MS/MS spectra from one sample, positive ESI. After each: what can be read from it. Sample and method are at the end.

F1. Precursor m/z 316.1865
[70.065]=1312 = C4H8N+
[72.081]=9999 = C4H10N+
[84.044]=504 = C4H6NO+
[84.081]=399
[86.096]=7587 = C5H12N+
[90.055]=374
[102.055]=815 = C4H8NO2+
[110.071]=1310 = C5H8N3+
[115.087]=655 = C5H11N2O+
[129.102]=723 = C6H13N2O+
[130.050]=574 = C5H8NO3+
[133.061]=400 = C4H9N2O3+
[134.045]=445 = C4H8NO4+
[143.082]=701 = C6H11N2O2+
[143.118]=5756 = C7H15N2O+
[148.060]=2043 = C5H10NO4+
[156.077]=2189 = C6H10N3O2+
[157.134]=1694 = C8H17N2O+
[171.113]=1482 = C8H15N2O2+
[175.108]=856 = C7H15N2O3+
[185.129]=483 = C9H17N2O2+
[187.071]=1374 = C7H11N2O4+
[201.087]=1608 = C8H13N2O4+
[201.123]=2116 = C9H17N2O3+
[205.082]=787 = C7H13N2O5+
[215.139]=849 = C10H19N2O3+
[219.098]=1010 = C8H15N2O5+
[229.119]=497 = C10H17N2O4+
Call: Ion C14H26N3O5+, likely [M+H]+ of C14H25N3O5; structure open. Retention 1.7 min.

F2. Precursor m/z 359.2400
[70.065]=2976 = C4H8N+
[72.081]=1515 = C4H10N+
[84.081]=1086 = C5H10N+
[86.096]=4970 = C5H12N+
[110.071]=434 = C5H8N3+
[113.071]=668 = C5H9N2O+
[115.087]=824 = C5H11N2O+
[129.102]=1377 = C6H13N2O+
[130.050]=478 = C5H8NO3+
[147.076]=633 = C5H11N2O3+
[156.113]=675 = C7H14N3O+
[157.097]=565 = C7H13N2O2+
[175.119]=962 = C6H15N4O2+
[185.089]=529
[187.108]=1028 = C8H15N2O3+
[211.143]=453 = C11H19N2O2+
[229.129]=2459 = C9H17N4O3+
[229.154]=489 = C11H21N2O3+
[246.156]=594 = C9H20N5O3+
[253.166]=4504 = C12H21N4O2+
[270.192]=1396 = C12H24N5O2+
[271.175]=502
[288.203]=9999 = C12H26N5O3+
[289.207]=487
[300.191]=482 = C14H26N3O4+
[324.202]=482 = C15H26N5O3+
[342.213]=671 = C15H28N5O4+
[359.239]=7807 = C15H31N6O4+ precursor
Call: Ion C15H31N6O4+, likely [M+H]+ of C15H30N6O4; structure open. Retention 2.0 min.

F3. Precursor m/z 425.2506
[72.081]=2231 = C4H10N+
[110.071]=2339 = C5H8N3+
[136.076]=439 = C8H10NO+
[143.118]=1737 = C7H15N2O+
[156.077]=9999 = C6H10N3O2+
[171.113]=2254 = C8H15N2O2+
[237.134]=835 = C11H17N4O2+
[255.145]=2369 = C11H19N4O3+
[425.251]=261 = C19H33N6O5+ precursor
Call: Ion C19H33N6O5+, likely [M+H]+ of C19H32N6O5; structure open. Retention 1.8 min.
Possible structures for C19H32N6O5 [M+H]+ (probability): 10% CC(N)C(=O)NC(C(=O)NC(C(=O)NC(Cc1cnc[nH]1)C(=O)O)C(C)C)C(C)C (in silico); 90% none of these

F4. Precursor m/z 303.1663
[70.065]=1433 = C4H8N+
[72.081]=5068 = C4H10N+
[75.055]=846 = C2H7N2O+
[84.044]=386
[84.081]=850 = C5H10N+
[86.096]=9999 = C5H12N+
[87.055]=2097 = C3H7N2O+
[88.039]=402 = C3H6NO2+
[110.071]=759 = C5H8N3+
[118.086]=648 = C5H12NO2+
[129.102]=1420 = C6H13N2O+
[133.061]=8359 = C4H9N2O3+
[141.066]=1525 = C6H9N2O2+
[143.118]=5141 = C7H15N2O+
[158.092]=1105 = C6H12N3O2+
[169.061]=1197 = C7H9N2O3+
[171.113]=1460 = C8H15N2O2+
[171.149]=1471 = C9H19N2O+
[173.056]=3137 = C6H9N2O4+
[173.092]=395
[175.119]=604 = C6H15N4O2+
[186.087]=1346 = C7H12N3O3+
[186.123]=633 = C8H16N3O2+
[190.082]=3198 = C6H12N3O4+
[198.076]=405 = C9H12NO4+
[223.108]=428 = C11H15N2O3+
[240.134]=1034 = C11H18N3O3+
[287.135]=414 = C11H19N4O5+
Call: Ion C12H23N4O5+, likely [M+H]+ of C12H22N4O5; structure open. Retention 1.7 min.

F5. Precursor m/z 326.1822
[86.096]=665 = C5H12N+
[87.055]=341
[110.071]=9999 = C5H8N3+
[111.075]=226
[136.076]=2546 = C8H10NO+
[138.066]=818 = C6H8N3O+
[156.077]=1295 = C6H10N3O2+
[166.061]=264
[167.093]=396
[178.062]=357
[178.086]=312
[178.134]=801 = C10H16N3+
[189.124]=202
[193.097]=217
[195.088]=688 = C8H11N4O2+
[206.129]=274
[213.098]=695 = C8H13N4O3+
[223.108]=2362 = C11H15N2O3+
[223.155]=4399 = C11H19N4O+
[251.150]=2213 = C12H19N4O2+
[290.159]=265
[326.182]=395 = C14H24N5O4+ precursor
Call: Ion C14H24N5O4+, likely [M+H]+ of C14H23N5O4; structure open. Likely class: Polypeptides. Retention 1.7 min.

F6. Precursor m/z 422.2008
[70.065]=333 = C4H8N+
[72.081]=263
[88.039]=164
[104.052]=172
[110.071]=415 = C5H8N3+
[175.119]=392 = C6H15N4O2+
[181.109]=196
[208.106]=296
[209.086]=307
[209.103]=292
[236.100]=223
[254.111]=1175 = C9H17N3NaO4+
[255.109]=420 = C10H15N4O4+
[280.127]=245
[289.132]=237
[290.145]=1238 = C10H20N5O5+
[291.149]=363
[306.159]=615
[307.161]=216
[333.153]=175
[351.163]=7729 = C14H24N4NaO5+
[352.167]=432
[422.200]=9999 = C17H29N5NaO6+ precursor
Call: Ion C17H29N5NaO6+, likely [M+Na]+ of C17H29N5O6; structure open. Retention 1.6 min.
Possible structures for C17H29N5O6 [M+Na]+ (probability): 48% CC(N)C(=O)NC(C)C(=O)NC(C)C(=O)N1CCCC1C(=O)NC(C)C(=O)O; 52% none of these

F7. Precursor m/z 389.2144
[70.065]=1444 = C4H8N+
[72.081]=4365 = C4H10N+
[86.096]=9999 = C5H12N+
[113.071]=644 = C5H9N2O+
[115.087]=1155 = C5H11N2O+
[129.102]=1932 = C6H13N2O+
[130.050]=1106 = C5H8NO3+
[131.118]=2037 = C6H15N2O+
[142.097]=920 = C6H12N3O+
[147.076]=1446 = C5H11N2O3+
[175.119]=897 = C6H15N4O2+
[185.104]=1121 = C7H13N4O2+
[197.128]=1301 = C10H17N2O2+
[215.139]=863 = C10H19N2O3+
[225.123]=785 = C11H17N2O3+
[231.097]=727 = C9H15N2O5+
[239.150]=8754 = C11H19N4O2+
[241.081]=959 = C10H13N2O5+
[242.149]=739 = C11H20N3O3+
[253.166]=795 = C12H21N4O2+
[256.176]=3769 = C11H22N5O2+
[258.108]=2263 = C10H16N3O5+
[259.092]=1355 = C10H15N2O6+
[273.119]=3420 = C10H17N4O5+
[274.187]=6782 = C11H24N5O3+
[288.203]=1503 = C12H26N5O3+
[290.145]=635 = C10H20N5O5+
[389.212]=7660 = C15H29N6O6+ precursor
Call: Ion C15H29N6O6+, likely [M+H]+ of C15H28N6O6; structure open. Retention 1.9 min.
Possible structures for C15H28N6O6 [M+H]+ (probability): 48% Val-Arg-Asp, CC(C)C(N)C(=O)NC(CCCN=C(N)N)C(=O)NC(CC(=O)O)C(=O)O; 52% none of these

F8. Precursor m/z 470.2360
[60.045]=273
[70.065]=511 = C4H8N+
[110.071]=9999 = C5H8N3+
[136.076]=371
[138.066]=236
[143.082]=267
[152.082]=305
[156.077]=336
[169.097]=242
[179.092]=506 = C8H11N4O+
[180.077]=477 = C8H10N3O2+
[187.107]=1008 = C8H15N2O3+
[194.103]=270
[195.088]=319
[197.103]=798 = C8H13N4O2+
[202.082]=705 = C7H12N3O4+
[207.087]=289
[214.118]=559 = C9H16N3O3+
[225.098]=3637 = C9H13N4O3+
[270.145]=503 = C12H20N3O4+
[291.119]=877
[292.101]=224
[321.130]=271
[339.141]=441 = C13H19N6O5+
[340.123]=404
[357.151]=292
[452.225]=521 = C19H30N7O6+
[470.233]=410 = C19H32N7O7+ precursor
Call: Ion C19H32N7O7+, likely [M+H]+ of C19H31N7O7; structure open. Retention 1.9 min.
Possible structures for C19H31N7O7 [M+H]+ (probability): 7% CCC(C)C(NC(=O)C(CC(N)=O)NC(=O)C(CO)NC(=O)C(N)Cc1cnc[nH]1)C(=O)O (in silico); 4% CC(C)CC(NC(=O)C(CC(N)=O)NC(=O)C(CO)NC(=O)C(N)Cc1cnc[nH]1)C(=O)O (in silico); 89% none of these

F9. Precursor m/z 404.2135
[70.065]=899 = C4H8N+
[72.081]=5605 = C4H10N+
[74.060]=1427 = C3H8NO+
[84.081]=362
[86.096]=2863 = C5H12N+
[87.055]=1070 = C3H7N2O+
[101.071]=1124 = C4H9N2O+
[129.102]=456 = C6H13N2O+
[133.061]=672 = C4H9N2O3+
[134.045]=785 = C4H8NO4+
[143.118]=558 = C7H15N2O+
[156.029]=1506 = C6H6NO4+
[157.133]=427 = C8H17N2O+
[171.113]=633 = C8H15N2O2+
[171.149]=3796 = C9H19N2O+
[172.072]=398
[172.153]=782
[173.056]=3471 = C6H9N2O4+
[173.129]=555 = C8H17N2O2+
[187.072]=483 = C7H11N2O4+
[187.144]=9999 = C9H19N2O2+
[188.148]=399
[190.082]=2293 = C6H12N3O4+
[199.144]=1196 = C10H19N2O2+
[201.123]=624 = C9H17N2O3+
[205.082]=1003 = C7H13N2O5+
[215.139]=938 = C10H19N2O3+
[219.134]=399
Call: Ion C16H30N5O7+, likely [M+H]+ of C16H29N5O7; structure open. Likely class: Polypeptides. Retention 2.0 min.

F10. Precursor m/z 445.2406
[70.065]=1904 = C4H8N+
[72.081]=930 = C4H10N+
[84.044]=539 = C4H6NO+
[84.081]=828 = C5H10N+
[86.096]=5746 = C5H12N+
[101.071]=862 = C4H9N2O+
[129.102]=1265 = C6H13N2O+
[130.050]=1748 = C5H8NO3+
[141.066]=862 = C6H9N2O2+
[141.102]=398
[147.076]=7856 = C5H11N2O3+
[152.057]=1577 = C5H6N5O+
[158.092]=644 = C6H12N3O2+
[169.061]=1953 = C7H9N2O3+
[169.097]=717 = C8H13N2O2+
[169.133]=580 = C9H17N2O+
[186.087]=9999 = C7H12N3O3+
[197.128]=333
[200.139]=791 = C9H18N3O2+
[211.108]=504 = C10H15N2O3+
[217.118]=503 = C9H17N2O4+
[228.134]=453 = C10H18N3O3+
[243.134]=410 = C11H19N2O4+
[244.165]=619 = C11H22N3O3+
[254.150]=1889 = C12H20N3O3+
[260.160]=2519 = C11H22N3O4+
[282.145]=375
[299.170]=355
Call: Ion C18H33N6O7+, likely [M+H]+ of C18H32N6O7; structure open. Likely class: Polypeptides. Retention 1.9 min.

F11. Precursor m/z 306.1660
[60.045]=1944 = C2H6NO+
[70.065]=1195 = C4H8N+
[72.081]=3923 = C4H10N+
[74.060]=1084 = C3H8NO+
[84.081]=489 = C5H10N+
[86.096]=5751 = C5H12N+
[87.055]=643 = C3H7N2O+
[98.060]=984 = C5H8NO+
[106.050]=442 = C3H8NO3+
[110.071]=1115 = C5H8N3+
[116.071]=4836 = C5H10NO2+
[118.086]=1361 = C5H12NO2+
[120.066]=911 = C4H10NO3+
[143.082]=3845 = C6H11N2O2+
[159.113]=9999 = C7H15N2O2+
[161.092]=5317 = C6H13N2O3+
[171.077]=821 = C7H11N2O3+
[173.128]=4033 = C8H17N2O2+
[175.119]=634
[183.112]=746 = C9H15N2O2+
[187.108]=1158 = C8H15N2O3+
[189.087]=2387 = C7H13N2O4+
[193.082]=1056 = C6H13N2O5+
[201.123]=1612 = C9H17N2O3+
[219.134]=1803 = C9H19N2O4+
[229.119]=624 = C10H17N2O4+
[288.155]=862 = C12H22N3O5+
[289.131]=425
Call: Ion C12H24N3O6+, likely [M+H]+ of C12H23N3O6; structure open. Retention 1.6 min.

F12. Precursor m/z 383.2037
[86.097]=410 = C5H12N+
[110.071]=4106 = C5H8N3+
[122.071]=892 = C6H8N3+
[136.076]=1401 = C8H10NO+
[138.066]=258
[150.066]=809 = C7H8N3O+
[156.077]=1638 = C6H10N3O2+
[166.061]=411 = C7H8N3O2+
[167.093]=3767 = C7H11N4O+
[178.061]=3174 = C8H8N3O2+
[181.108]=266
[185.092]=278
[192.102]=716 = C11H14NO2+
[195.088]=9999 = C8H11N4O2+
[196.091]=398
[223.155]=285
[235.082]=212
[237.123]=484 = C12H17N2O3+
[245.140]=235
[251.150]=413 = C12H19N4O2+
[253.093]=904 = C10H13N4O4+
[271.104]=763 = C10H15N4O5+
[290.160]=387
[308.171]=609 = C14H22N5O3+
[348.166]=1014 = C16H22N5O4+
Call: Ion C16H27N6O5+, likely [M+H]+ of C16H26N6O5; structure open. Likely class: Polypeptides. Retention 1.9 min.
Possible structures for C16H26N6O5 [M+H]+ (probability): 22% CC(C)CC(NC(=O)C(Cc1cnc[nH]1)NC(=O)CN)C(=O)NCC(=O)O (in silico); 78% none of these

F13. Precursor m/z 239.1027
[110.071]=204
[119.049]=283 = C8H7O+
[123.044]=324 = C7H7O2+
[129.102]=330
[136.076]=9999 = C8H10NO+ tyrosine immonium
[137.079]=233
[147.044]=310 = C9H7O2+
[165.055]=5078 = C9H9O3+ (*C(Cc1ccc(O)cc1)C(=O)O)
[182.081]=5444 = C9H12NO3+
[193.097]=2215 = C10H13N2O2+
Call: [M+H]+, C11H14N2O4, NCC(O)=NC(Cc1ccc(O)cc1)C(=O)O, Gly-Tyr [level 2] Stereochemistry is not determined. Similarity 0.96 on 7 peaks. Retention 2.0 min.

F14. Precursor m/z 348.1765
[60.045]=305
[72.081]=2027 = C4H10N+
[74.060]=836 = C3H8NO+
[84.044]=400 = C4H6NO+
[84.081]=338
[86.096]=2517 = C5H12N+
[101.071]=844 = C4H9N2O+
[102.055]=435 = C4H8NO2+
[106.050]=774 = C3H8NO3+
[120.065]=250
[128.107]=381
[129.066]=240
[129.102]=759 = C6H13N2O+
[130.050]=773 = C5H8NO3+
[136.062]=821
[147.076]=545 = C5H11N2O3+
[148.060]=850 = C5H10NO4+
[173.128]=9999 = C8H17N2O2+
[174.132]=447
[183.113]=281
[187.144]=691 = C9H19N2O2+
[197.129]=961 = C10H17N2O2+
[201.123]=1033 = C9H17N2O3+
[215.139]=1357 = C10H19N2O3+
[217.082]=322
[235.093]=343
[247.130]=290
Call: Ion C14H26N3O7+, likely [M+H]+ of C14H25N3O7; structure open. Retention 1.7 min.
Possible structures for C14H25N3O7 [M+H]+ (probability): 14% Leu-Ser-Glu, CC(C)CC(N)C(=O)NC(CO)C(=O)NC(CCC(=O)O)C(=O)O; 86% none of these

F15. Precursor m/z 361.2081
[72.081]=2878 = C4H10N+
[84.044]=471 = C4H6NO+
[84.081]=1070 = C5H10N+
[86.096]=2759 = C5H12N+
[102.055]=440 = C4H8NO2+
[115.087]=261
[120.066]=1512 = C4H10NO3+
[129.102]=9999 = C6H13N2O+
[130.050]=1103 = C5H8NO3+
[130.106]=264
[133.061]=647 = C4H9N2O3+
[143.082]=485 = C6H11N2O2+
[143.118]=1889 = C7H15N2O+
[147.076]=1626 = C5H11N2O3+
[147.112]=325
[171.113]=3044 = C8H15N2O2+
[171.149]=384
[173.092]=1421 = C7H13N2O3+
[183.113]=294
[187.144]=1081 = C9H19N2O2+
[191.102]=1098 = C7H15N2O4+
[201.123]=809 = C9H17N2O3+
[226.082]=279
[230.149]=298
[242.186]=612 = C12H24N3O2+
[244.129]=713 = C10H18N3O4+
[248.124]=561 = C9H18N3O5+
[248.160]=1000 = C10H22N3O4+
Call: Ion C15H29N4O6+, likely [M+H]+ of C15H28N4O6; structure open. Retention 1.8 min.
Possible structures for C15H28N4O6 [M+H]+ (probability): 5% CC(NC(=O)C(C)NC(=O)C(N)C(C)C)C(=O)NC(C(=O)O)C(C)O; 5% CC(N)C(=O)NC(C(=O)NC(C)C(=O)NC(C(=O)O)C(C)O)C(C)C; 5% CC(C)CC(N)C(=O)NCC(=O)NC(C)C(=O)NC(C(=O)O)C(C)O (in silico); 85% none of these

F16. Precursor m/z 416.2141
[70.065]=3791 = C4H8N+
[86.097]=205
[110.071]=252
[131.082]=798 = C5H11N2O2+
[141.102]=424 = C7H13N2O+
[159.076]=2956 = C6H11N2O3+
[169.097]=646 = C8H13N2O2+
[185.092]=234
[187.108]=9999 = C8H15N2O3+
[188.111]=346
[230.113]=312
[258.145]=558 = C11H20N3O4+
Call: Ion C17H30N5O7+, likely [M+H]+ of C17H29N5O7; structure open. Likely class: Polypeptides. Retention 2.0 min.

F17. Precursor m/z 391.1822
[60.045]=840 = C2H6NO+
[72.081]=4504 = C4H10N+
[74.060]=726 = C3H8NO+
[76.039]=760 = C2H6NO2+
[84.044]=1315 = C4H6NO+
[84.081]=1421 = C5H10N+
[86.096]=1235 = C5H12N+
[87.055]=688 = C3H7N2O+
[102.055]=713 = C4H8NO2+
[110.071]=3606 = C5H8N3+
[111.075]=399
[114.092]=398
[118.086]=573 = C5H12NO2+
[120.081]=549 = C8H10N+
[129.102]=1872 = C6H13N2O+
[130.106]=531
[131.082]=318
[138.066]=340
[159.077]=773 = C6H11N2O3+
[159.113]=9999 = C7H15N2O2+
[187.071]=7392 = C7H11N2O4+
[187.107]=2330 = C8H15N2O3+
[201.124]=309
[202.082]=1089 = C7H12N3O4+
[205.082]=690 = C7H13N2O5+
[257.140]=1013 = C14H17N4O+
[258.141]=438
[285.134]=566
Call: Ion C15H27N4O8+, likely [M+H]+ of C15H26N4O8; structure open. Retention 1.7 min.
Possible structures for C15H26N4O8 [M+H]+ (probability): 18% CC(C)C(NC(=O)C(N)CO)C(=O)NC(CCC(=O)O)C(=O)NCC(=O)O (in silico); 3% AS-I toxin, CC(C)C(NC(=O)C(N)CO)C(=O)NCC(=O)NC(CCC(=O)O)C(=O)O; 79% none of these

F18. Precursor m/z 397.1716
[60.045]=1282 = C2H6NO+
[86.096]=737 = C5H12N+
[110.071]=2243 = C5H8N3+
[130.050]=245
[131.081]=284
[136.076]=9999 = C8H10NO+
[137.079]=239
[145.061]=647 = C5H9N2O3+
[147.076]=263
[156.077]=2712 = C6H10N3O2+
[157.134]=763 = C8H17N2O+
[159.077]=1118 = C6H11N2O3+
[163.071]=2754 = C5H11N2O4+
[167.093]=302
[173.055]=298
[195.088]=742 = C8H11N4O2+
[207.113]=5707 = C11H15N2O2+
[209.103]=261
[213.098]=2571 = C8H13N4O3+
[216.098]=1163 = C8H14N3O4+
[217.082]=253
[223.108]=834 = C11H15N2O3+
[223.155]=363
[233.091]=237
[234.107]=348
[235.108]=1456 = C12H15N2O3+
[251.149]=275
[268.127]=288
Call: Ion C17H25N4O7+, likely [M+H]+ of C17H24N4O7; structure open. Likely class: Polypeptides. Retention 1.6 min.
Possible structures for C17H24N4O7 [M+H]+ (probability): 16% CC(NC(=O)C(N)Cc1ccc(O)cc1)C(=O)NC(CO)C(=O)NCC(=O)O (in silico); 84% none of these

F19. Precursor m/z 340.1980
[70.065]=693 = C4H8N+
[84.081]=464 = C5H10N+
[86.096]=1159 = C5H12N+
[110.071]=9999 = C5H8N3+
[111.075]=207
[129.102]=288
[136.076]=2683 = C8H10NO+
[136.087]=528 = C7H10N3+
[138.066]=797 = C6H8N3O+
[156.077]=2193 = C6H10N3O2+
[157.134]=297
[159.076]=629 = C6H11N2O3+
[164.082]=374
[166.061]=2729 = C7H8N3O2+
[177.087]=222
[178.134]=310
[181.108]=2917 = C8H13N4O+
[192.076]=1106 = C9H10N3O2+
[209.103]=5097 = C9H13N4O2+
[223.108]=342
[223.155]=946 = C11H19N4O+
[227.114]=4018 = C9H15N4O3+
[234.124]=865 = C12H16N3O2+
[251.150]=1792 = C12H19N4O2+
[269.160]=840 = C12H21N4O3+
[304.174]=229
[313.234]=558
[340.198]=395 = C15H26N5O4+ precursor
Call: Ion C15H26N5O4+, likely [M+H]+ of C15H25N5O4; structure open. Likely class: Polypeptides. Retention 1.9 min.
Possible structures for C15H25N5O4 [M+H]+ (probability): 14% CCC(C)C(NC(=O)C(Cc1cnc[nH]1)NC(=O)C(C)N)C(=O)O; 13% CC(C)CC(NC(=O)C(Cc1cnc[nH]1)NC(=O)C(C)N)C(=O)O; 73% none of these

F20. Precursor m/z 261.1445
[72.081]=299 = C4H10N+
[84.081]=420 = C5H10N+
[86.096]=9999 = C5H12N+
[87.100]=264
[130.050]=978 = C5H8NO3+
[143.118]=221 = C7H15N2O+
[147.076]=1280 = C5H11N2O3+
[147.113]=274 = C6H15N2O2+
[148.060]=2086 = C5H10NO4+
Call: Putatively Leu-Glu (C11H20N2O5, [M+H]+): CC(C)CC(N)C(=O)NC(CCC(=O)O)C(=O)O No standard was run, so an isomer is possible. Retention 1.7 min.

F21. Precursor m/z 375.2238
[70.065]=306
[72.081]=7929 = C4H10N+
[84.044]=583 = C4H6NO+
[86.096]=4897 = C5H12N+
[102.055]=523 = C4H8NO2+
[106.050]=845 = C3H8NO3+
[129.066]=655 = C5H9N2O2+
[129.102]=501 = C6H13N2O+
[130.050]=695 = C5H8NO3+
[134.045]=634 = C4H8NO4+
[143.118]=345
[147.076]=792 = C5H11N2O3+
[148.060]=338
[159.076]=788 = C6H11N2O3+
[171.113]=983 = C8H15N2O2+
[171.149]=9999 = C9H19N2O+
[172.153]=516
[177.087]=1952 = C6H13N2O4+
[183.113]=358
[197.128]=643 = C10H17N2O2+
[199.144]=4087 = C10H19N2O2+
[201.123]=887 = C9H17N2O3+
[215.139]=1836 = C10H19N2O3+
[229.119]=380
[240.098]=308
[245.077]=1258 = C9H13N2O6+
[258.143]=307
[263.087]=435
Call: Ion C16H31N4O6+, likely [M+H]+ of C16H30N4O6; structure open. Retention 2.0 min.
Possible structures for C16H30N4O6 [M+H]+ (probability): 20% CC(NC(=O)C(NC(=O)C(N)C(C)C)C(C)C)C(=O)NC(CO)C(=O)O (in silico); 80% none of these

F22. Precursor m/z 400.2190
[70.065]=7924 = C4H8N+
[72.081]=1260 = C4H10N+
[84.081]=637 = C5H10N+
[86.097]=382
[110.071]=322
[112.087]=228
[115.087]=690 = C5H11N2O+
[133.061]=381
[141.102]=1242 = C7H13N2O+
[143.082]=2627 = C6H11N2O2+
[143.118]=449 = C7H15N2O+
[155.081]=787 = C7H11N2O2+
[169.097]=2492 = C8H13N2O2+
[171.112]=276
[183.149]=912 = C10H19N2O+
[187.108]=9999 = C8H15N2O3+
[188.111]=345
[214.118]=296
[230.114]=2915 = C9H16N3O4+
[255.145]=261
[258.145]=725 = C11H20N3O4+
Call: Ion C17H30N5O6+, likely [M+H]+ of C17H29N5O6; structure open. Retention 2.0 min.
Possible structures for C17H29N5O6 [M+H]+ (probability): 50% CC(N)C(=O)NC(C)C(=O)NC(C)C(=O)N1CCCC1C(=O)NC(C)C(=O)O; 50% none of these

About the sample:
Study organism: Mammalia
Instrument: Q Exactive
Sample: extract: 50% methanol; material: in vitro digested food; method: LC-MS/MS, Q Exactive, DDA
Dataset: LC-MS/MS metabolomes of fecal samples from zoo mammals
